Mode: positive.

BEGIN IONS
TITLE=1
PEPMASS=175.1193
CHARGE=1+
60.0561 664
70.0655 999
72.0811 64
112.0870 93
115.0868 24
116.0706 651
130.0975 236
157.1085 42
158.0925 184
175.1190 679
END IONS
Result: [M+H]+ of Arginine (C6H14N4O2); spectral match. N=C(N)NCCCC(N)C(=O)O. Compound class: Organic acids and derivatives / Carboxylic acids and derivatives. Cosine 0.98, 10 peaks. tR 0.4 min.

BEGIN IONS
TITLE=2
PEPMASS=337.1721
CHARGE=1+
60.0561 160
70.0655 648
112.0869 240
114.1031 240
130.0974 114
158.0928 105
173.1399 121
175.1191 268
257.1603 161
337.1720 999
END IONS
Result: Assigned ions: 175.1191 C6H15N4O2+, 114.1031 C5H12N3+, 70.0655 C4H8N+. Ion C12H25N4O7+, likely [M+H]+ of C12H24N4O7; structure open. tR 0.5 min.
Ranked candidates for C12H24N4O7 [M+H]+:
  N2-Fructopyranosylarginine, N=C(N)NCCCC(NCC1(O)OCC(O)C(O)C1O)C(=O)O (0.22)
  NC(N)=NCCCC(NCC(=O)C(O)C(O)C(O)CO)C(=O)O (0.09)
  NC(N)=NCCCC(NC1C(O)OC(CO)C(O)C1O)C(=O)O (0.05)
  something else (0.64)

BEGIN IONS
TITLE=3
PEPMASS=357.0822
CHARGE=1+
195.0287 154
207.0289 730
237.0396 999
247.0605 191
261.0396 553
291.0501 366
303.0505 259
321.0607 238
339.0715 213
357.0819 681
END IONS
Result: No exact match. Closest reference: Eriodictyol-7-O-glucoside, O=C1CC(c2ccc(O)c(O)c2)Oc2cc(OC3OC(CO)C(O)C(O)C3O)cc(O)c21 ([M+H-H2O]+ 433.1129), shifted by -76.0313 (-C6H4). That gives C15H17O10+. Treat the relationship as a lead only. tR 0.5 min.

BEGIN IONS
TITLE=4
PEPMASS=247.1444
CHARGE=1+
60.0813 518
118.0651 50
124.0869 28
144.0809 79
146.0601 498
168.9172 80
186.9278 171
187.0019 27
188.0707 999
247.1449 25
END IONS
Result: Hypaphorine, C14H18N2O2, [M+H]+, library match (level 2). SMILES C[N+](C)(C)C(Cc1c[nH]c2ccccc12)C(=O)[O-]. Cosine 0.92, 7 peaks. tR 0.5 min.

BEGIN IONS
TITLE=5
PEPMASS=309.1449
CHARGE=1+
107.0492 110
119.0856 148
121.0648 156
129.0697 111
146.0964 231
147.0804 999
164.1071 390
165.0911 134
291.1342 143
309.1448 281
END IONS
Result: Ion formula C15H21N2O5+; adduct and structure open. Class: Carboxylic acids and derivatives. tR 0.6 min.

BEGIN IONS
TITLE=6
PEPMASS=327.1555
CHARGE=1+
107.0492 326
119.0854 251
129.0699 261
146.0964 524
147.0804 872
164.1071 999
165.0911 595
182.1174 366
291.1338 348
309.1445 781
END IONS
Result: Putatively 4-amino-2-hydroxy-5-[[1-hydroxy-1-(5-oxo-6-bicyclo[4.1.0]hept-3-enyl)propan-2-yl]amino]-5-oxopentanoic acid (C15H22N2O6, [M+H]+): CC(N=C(O)C(N)CC(O)C(=O)O)C(O)C12CC1CC=CC2=O Could also be CC(NC(=O)C(N)CC(O)C(=O)O)C(O)C12CC1C=CCC2=O. tR 0.6 min.

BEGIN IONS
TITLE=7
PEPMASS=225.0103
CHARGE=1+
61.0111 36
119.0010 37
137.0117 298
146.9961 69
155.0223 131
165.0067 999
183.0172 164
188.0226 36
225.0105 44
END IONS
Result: Assigned ions: 165.0067 C5H6KN2O2+, 155.0223 C4H8KN2O2+, 146.9961 C5H4KN2O+, 137.0117 C4H6KN2O+. Tentative composition C7H10KN2O2S+. tR 0.6 min.

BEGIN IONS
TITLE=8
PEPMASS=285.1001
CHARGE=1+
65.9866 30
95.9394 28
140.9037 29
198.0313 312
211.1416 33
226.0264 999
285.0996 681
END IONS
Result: Ion formula C14H18KN2O2+; adduct and structure open. Another ion of the same compound would help confirm this. tR 0.6 min.

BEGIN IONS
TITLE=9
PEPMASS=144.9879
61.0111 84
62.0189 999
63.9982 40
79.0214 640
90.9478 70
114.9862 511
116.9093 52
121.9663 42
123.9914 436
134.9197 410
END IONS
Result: No annotation. tR 0.8 min.

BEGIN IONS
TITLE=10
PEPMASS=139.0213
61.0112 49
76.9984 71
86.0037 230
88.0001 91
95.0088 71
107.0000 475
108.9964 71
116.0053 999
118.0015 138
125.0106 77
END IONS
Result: Not annotated. tR 0.8 min.

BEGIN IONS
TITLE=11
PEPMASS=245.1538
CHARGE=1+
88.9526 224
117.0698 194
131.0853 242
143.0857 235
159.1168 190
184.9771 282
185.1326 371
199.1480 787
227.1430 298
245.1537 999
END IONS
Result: Ion formula C16H21O2+; adduct and structure open. tR 1.0 min.

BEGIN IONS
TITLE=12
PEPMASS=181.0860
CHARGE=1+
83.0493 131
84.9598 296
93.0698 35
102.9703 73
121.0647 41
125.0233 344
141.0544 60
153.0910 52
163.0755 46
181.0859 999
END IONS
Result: Peaks explained: 153.0910 C9H13O2+, 141.0544 C7H9O3+, 125.0233 C6H5O3+, 83.0493 C5H7O+. Ion formula C10H13O3+; adduct and structure open. May be an in-source fragment. tR 1.3 min.

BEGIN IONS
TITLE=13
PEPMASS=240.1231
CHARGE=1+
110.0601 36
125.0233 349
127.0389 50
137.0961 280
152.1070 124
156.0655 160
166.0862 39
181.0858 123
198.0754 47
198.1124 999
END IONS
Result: [M+H]+ of N-[1-(4-methoxy-6-oxopyran-2-yl)-2-methylpropyl]acetamide (C12H17NO4); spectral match. COc1cc(C(NC(C)=O)C(C)C)oc(=O)c1. tR 1.3 min.

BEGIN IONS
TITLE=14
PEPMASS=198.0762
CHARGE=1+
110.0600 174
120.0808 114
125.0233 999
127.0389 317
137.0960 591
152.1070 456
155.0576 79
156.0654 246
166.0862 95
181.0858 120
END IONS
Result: Peaks explained: 156.0654 C7H10NO3+, 127.0389 C6H7O3+, 125.0233 C6H5O3+, 120.0808 C8H10N+, 110.0600 C6H8NO+. Ion C9H12NO4+, likely [M+H]+ of C9H11NO4; structure open. tR 1.4 min.
Ranked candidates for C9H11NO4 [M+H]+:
  COc1cc(C(N)C(C)=O)oc(=O)c1 (in silico) (0.12)
  COc1cc(CNC(C)=O)oc(=O)c1 (in silico) (0.05)
  N-(3-hydroxy-5-methoxyphenoxy)acetamide, COc1cc(O)cc(ONC(C)=O)c1 (0.05)
  something else (0.78)

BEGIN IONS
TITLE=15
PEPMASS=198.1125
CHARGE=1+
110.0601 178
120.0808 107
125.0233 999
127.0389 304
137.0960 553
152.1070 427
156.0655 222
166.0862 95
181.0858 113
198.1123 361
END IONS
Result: Fragments: 152.1070 C9H14NO+, 137.0960 C9H13O+, 125.0233 C6H5O3+. Ion formula C10H16NO3+; adduct and structure open. Class: Pyrans. May be an in-source fragment. tR 1.5 min.

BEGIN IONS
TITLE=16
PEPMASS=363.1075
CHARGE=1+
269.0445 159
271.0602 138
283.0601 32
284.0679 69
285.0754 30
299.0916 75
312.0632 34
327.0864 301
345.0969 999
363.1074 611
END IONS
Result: Ion C18H19O8+, likely [M+H]+ of C18H18O8; structure open. Class: Benzopyrans. tR 1.8 min.
Ranked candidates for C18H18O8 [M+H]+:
  Secosterigmatocystin, COc1cc(O)c(C(CO)C(O)CO)c2oc3cccc(O)c3c(=O)c12 (0.30)
  something else (0.70)

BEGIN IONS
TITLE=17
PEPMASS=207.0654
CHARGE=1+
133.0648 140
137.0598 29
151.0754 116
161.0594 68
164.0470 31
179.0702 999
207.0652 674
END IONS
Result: Ion formula C11H11O4+; adduct and structure open. tR 2.1 min.

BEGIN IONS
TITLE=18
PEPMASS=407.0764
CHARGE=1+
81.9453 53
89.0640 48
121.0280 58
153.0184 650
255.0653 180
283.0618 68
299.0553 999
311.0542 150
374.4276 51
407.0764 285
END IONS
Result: Ion formula C22H15O8+; adduct and structure open. tR 2.2 min.

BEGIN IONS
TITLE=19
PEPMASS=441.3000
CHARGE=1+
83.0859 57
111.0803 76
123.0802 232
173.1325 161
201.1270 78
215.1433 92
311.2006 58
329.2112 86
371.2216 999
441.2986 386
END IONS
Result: Peaks explained: 371.2216 C23H31O4+, 173.1325 C13H17+, 123.0802 C8H11O+. Tentative composition C28H41O4+. tR 2.5 min.

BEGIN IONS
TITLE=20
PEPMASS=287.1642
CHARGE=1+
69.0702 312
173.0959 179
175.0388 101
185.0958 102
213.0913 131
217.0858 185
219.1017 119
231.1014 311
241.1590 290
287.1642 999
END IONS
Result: Peaks explained: 241.1590 C17H21O+, 231.1014 C14H15O3+, 217.0858 C13H13O3+, 69.0702 C5H9+. Ion formula C18H23O3+; adduct and structure open. tR 2.5 min.

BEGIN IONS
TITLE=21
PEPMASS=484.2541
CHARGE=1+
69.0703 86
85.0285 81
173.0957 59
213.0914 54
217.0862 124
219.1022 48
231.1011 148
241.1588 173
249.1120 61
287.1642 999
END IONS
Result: [M+NH4]+ of C24H34O9; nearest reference CC(C)=CCc1cc(OC2OC(CO)C(O)C(O)C2O)cc(CC=C(C)C)c1C(O)C(=O)O, or a close isomer. tR 2.5 min.

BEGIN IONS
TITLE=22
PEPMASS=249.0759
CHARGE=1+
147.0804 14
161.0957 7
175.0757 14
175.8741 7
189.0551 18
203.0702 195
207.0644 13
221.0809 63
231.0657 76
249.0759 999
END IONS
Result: Main product ions: 231.0657 C13H11O4+, 221.0809 C12H13O4+, 203.0702 C12H11O3+, 189.0551 C11H9O3+. Ion C13H13O5+, likely [M+H]+ of C13H12O5; structure open. tR 2.6 min.

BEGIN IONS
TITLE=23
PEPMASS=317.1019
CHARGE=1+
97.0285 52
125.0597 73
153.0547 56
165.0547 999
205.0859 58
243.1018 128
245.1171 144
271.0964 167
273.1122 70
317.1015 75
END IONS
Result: Fragments: 271.0964 C16H15O4+, 245.1171 C15H17O3+, 165.0547 C9H9O3+. Ion formula C17H17O6+; adduct and structure open. tR 2.7 min.

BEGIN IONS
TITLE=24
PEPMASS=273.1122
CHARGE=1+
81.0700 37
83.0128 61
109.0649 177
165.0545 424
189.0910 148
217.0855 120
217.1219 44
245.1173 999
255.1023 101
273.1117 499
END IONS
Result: Peaks explained: 245.1173 C15H17O3+, 165.0545 C9H9O3+. Ion formula C16H17O4+; adduct and structure open. tR 2.7 min.

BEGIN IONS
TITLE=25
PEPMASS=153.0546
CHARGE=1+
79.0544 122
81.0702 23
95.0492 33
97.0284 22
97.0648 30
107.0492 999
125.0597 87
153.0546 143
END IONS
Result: Fragment formulas: 125.0597 C7H9O2+, 107.0492 C7H7O+, 79.0544 C6H7+. Ion formula C8H9O3+; adduct and structure open. tR 2.8 min.

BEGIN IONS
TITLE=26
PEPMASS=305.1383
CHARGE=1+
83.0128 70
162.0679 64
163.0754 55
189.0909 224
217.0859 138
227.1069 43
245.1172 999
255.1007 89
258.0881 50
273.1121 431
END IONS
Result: Ion C17H21O5+, likely [M+H]+ of C17H20O5; structure open. tR 2.8 min.

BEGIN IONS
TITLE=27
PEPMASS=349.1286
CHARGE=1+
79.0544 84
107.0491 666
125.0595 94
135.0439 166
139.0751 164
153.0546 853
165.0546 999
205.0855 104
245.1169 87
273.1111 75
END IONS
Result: Ion formula C18H21O7+; adduct and structure open. tR 3.0 min.

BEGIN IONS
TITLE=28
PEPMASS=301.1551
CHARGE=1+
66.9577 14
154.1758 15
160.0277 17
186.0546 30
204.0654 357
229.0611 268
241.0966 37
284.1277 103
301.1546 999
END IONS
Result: Tentative composition C17H21N2O3+. tR 3.0 min.

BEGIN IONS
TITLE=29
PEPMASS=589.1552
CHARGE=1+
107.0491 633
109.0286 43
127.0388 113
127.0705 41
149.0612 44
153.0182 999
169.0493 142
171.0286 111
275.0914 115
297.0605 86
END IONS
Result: Characteristic ions: 107.0491 hydroxybenzyl. [M+H]+ of C28H28O14; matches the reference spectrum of O(c1cc(O)c(C(=O)CCc2ccc(O)cc2)c(O)c1)C1OC(COC(=O)c2cc(O)c(O)c(O)c2)C(O)C(O)C1O. A positional isomer or stereoisomer could give the same spectrum. Belongs to Phenylpropanoids and polyketides / Flavonoids. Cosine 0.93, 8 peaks. tR 3.2 min.

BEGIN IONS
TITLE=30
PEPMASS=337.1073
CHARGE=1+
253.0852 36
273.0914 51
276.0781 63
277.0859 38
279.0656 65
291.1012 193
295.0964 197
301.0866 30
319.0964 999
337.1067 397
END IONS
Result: 3-hydroxy-8-methoxy-3-methyl-2,4-dihydrobenzo[a]anthracene-1,7,12-trione, C20H16O5, [M+H]+, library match (level 2). SMILES COc1cccc2c1C(=O)c1ccc3c(c1C2=O)C(=O)CC(C)(O)C3. Compound class: Phenylpropanoids and polyketides > Angucyclines. tR 3.3 min.

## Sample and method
Instrument: Q Exactive
Preparation in this study: Natural product library plates analysed by LC-MS/MS, Q Exactive, positive ionisation mode.
Method: Q Exactive, positive mode
Material: natural product library plate
Data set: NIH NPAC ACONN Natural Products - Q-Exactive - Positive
Keywords: Natural Products
Repository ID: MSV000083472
